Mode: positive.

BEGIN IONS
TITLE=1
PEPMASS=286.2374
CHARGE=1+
57.034 51 C3H5O+
57.071 180 C4H9+
69.071 91 C5H9+
71.086 119 C5H11+
81.070 125 C6H9+
85.102 235 C6H13+
93.070 75 C7H9+
95.086 123 C7H11+
105.070 62 C8H9+
109.101 54 C8H13+
110.105 64
113.096 571 C7H13O+
119.086 75 C9H11+
121.101 301 C9H13+
123.080 53 C8H11O+
123.117 68 C9H15+
131.107 49 C7H15O2+
205.196 59 C15H25+
215.179 91 C16H23+
223.205 190 C15H27O+
231.179 48
233.190 116 C16H25O+
241.086 52
251.200 941 C16H27O2+
267.062 43
269.211 999 C16H29O3+
272.230 62
280.792 42
END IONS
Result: Likely formula C16H28O3 ([M+NH4]+, ion C16H32NO3+). Retention time: 586 s.

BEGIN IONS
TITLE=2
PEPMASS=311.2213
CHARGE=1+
55.055 337 C4H7+
57.034 272 C3H5O+
57.071 340 C4H9+
67.055 491 C5H7+
69.071 909 C5H9+
79.055 285 C6H7+
81.070 930 C6H9+
83.086 627 C6H11+
93.070 315 C7H9+
95.086 999 C7H11+
97.102 567 C7H13+
107.086 435 C8H11+
109.102 543 C8H13+
121.101 566 C9H13+
123.081 320 C8H11O+
123.117 287 C9H15+
133.101 266 C10H13+
135.117 519 C10H15+
137.096 330 C9H13O+
141.091 372 C8H13O2+
149.132 270 C11H17+
220.957 265
247.206 523 C17H27O+
275.200 594 C18H27O2+
279.195 729 C17H27O3+
279.231 269
293.211 877 C18H29O3+
311.221 343 C18H31O4+ precursor
END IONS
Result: Composition C18H31O4+; not identified further. Retention time: 588 s.

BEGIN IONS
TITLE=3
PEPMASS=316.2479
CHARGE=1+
71.054 41
71.086 51 C5H11+
81.070 121 C6H9+
95.086 68 C7H11+
99.081 265 C6H11O+
109.102 52 C8H13+
111.117 45 C8H15+
121.102 68 C9H13+
123.948 56
123.969 59
137.076 43
151.112 150 C10H15O+
153.091 51 C9H13O2+
180.106 58
184.974 41
221.190 114 C15H25O+
225.091 63
247.854 58
249.185 299 C16H25O2+
267.195 999 C16H27O3+
270.149 115
281.211 204 C17H29O3+
299.222 107 C17H31O4+
301.695 144
END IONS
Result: Composition C17H34NO4+; not identified further. Retention time: 587 s.

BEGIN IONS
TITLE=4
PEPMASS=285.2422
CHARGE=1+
55.055 165 C4H7+
57.071 382 C4H9+
69.071 191 C5H9+
71.086 392 C5H11+
71.092 113
81.071 449 C6H9+
83.086 242 C6H11+
85.102 211 C6H13+
95.086 360 C7H11+
97.102 175 C7H13+
99.081 133 C6H11O+
107.086 141 C8H11+
109.102 305 C8H13+
121.101 165 C9H13+
147.117 136 C11H15+
155.008 122
217.195 188 C16H25+
235.206 185 C16H27O+
249.185 138
267.197 160
271.228 239 C16H31O3+
285.242 999 C17H33O3+ precursor
END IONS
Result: Composition C17H33O3+; not identified further. Retention time: 587 s.

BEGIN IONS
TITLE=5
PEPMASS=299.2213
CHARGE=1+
57.071 89 C4H9+
67.055 39
69.071 53 C5H9+
71.086 99 C5H11+
81.070 179 C6H9+
83.086 62 C6H11+
85.065 63 C5H9O+
93.070 40 C7H9+
95.086 99 C7H11+
97.102 64 C7H13+
99.081 215 C6H11O+
100.076 94
107.086 50 C8H11+
109.101 54 C8H13+
121.101 45 C9H13+
123.081 48 C8H11O+
123.117 31
133.101 48 C10H13+
137.096 73 C9H13O+
141.091 32
141.128 33
147.117 36
151.112 39
155.143 35
215.904 118
249.185 533 C16H25O2+
267.195 999 C16H27O3+
281.211 92 C17H29O3+
END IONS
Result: Likely formula C17H30O4 ([M+H]+, ion C17H31O4+). Retention time: 583 s.

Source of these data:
Organism listed for the study: Synechococcus and Environmental
MS platform: Q-Exactive HF
Preparation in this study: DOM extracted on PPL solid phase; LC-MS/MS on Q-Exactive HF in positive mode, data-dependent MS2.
Method: Q-Exactive HF, positive mode, MS2
Study: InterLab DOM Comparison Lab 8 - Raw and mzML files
